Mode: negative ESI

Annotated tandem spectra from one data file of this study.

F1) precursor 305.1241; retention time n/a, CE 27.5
59.014 | 100 (C2H3O2-)
71.014 | 46 (C3H3O2-)
81.071 | 24 (C6H9-)
85.029 | 15 (C4H5O2-)
89.024 | 50 (C3H5O3-)
96.960 | 5
101.024 | 30 (C4H5O3-)
113.024 | 19 (C5H5O3-)
119.035 | 23 (C4H7O4-)
125.061 | 7 (C7H9O2-)
133.030 | 18 (C8H5O2-)
135.045 | 31 (C8H7O2-)
149.025 | 7 (C8H5O3-)
305.124 | 54 (C13H21O8- (precursor))
Annotation: Composition C13H21O8-; not identified further. Estimated probability 0.98.

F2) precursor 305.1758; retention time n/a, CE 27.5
57.034 | 7 (C3H5O-)
59.014 | 8 (C2H3O2-)
97.066 | 8 (C6H9O-)
99.045 | 24 (C5H7O2-)
123.081 | 11 (C8H11O-)
125.097 | 16 (C8H13O-)
135.082 | 81 (C9H11O-)
185.118 | 21 (C10H17O3-)
243.175 | 20 (C17H23O- loss of CH2O3)
247.134 | 8 (C15H19O3- loss of C3H6O)
249.150 | 11 (C15H21O3- loss of C3H4O)
261.150 | 10 (C16H21O3- loss of C2H4O)
287.165 | 52 (C18H23O3- loss of H2O)
305.176 | 100 (C18H25O4- (precursor))
Annotation: Composition C18H25O4-; not identified further. Estimated probability 1.00.

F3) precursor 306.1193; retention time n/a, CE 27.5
59.014 | 9 (C2H3O2-)
61.988 | 5
71.014 | 5 (C3H3O2-)
133.030 | 10 (C8H5O2-)
135.045 | 95 (C8H7O2-)
144.046 | 76 (C9H6NO-)
161.025 | 5 (C9H5O3-)
161.045 | 4
179.035 | 100 (C9H7O4-)
Annotation: C12H20NO8- fits the precursor and fragments; [M-H]- of C12H21NO8. Structure not assigned.
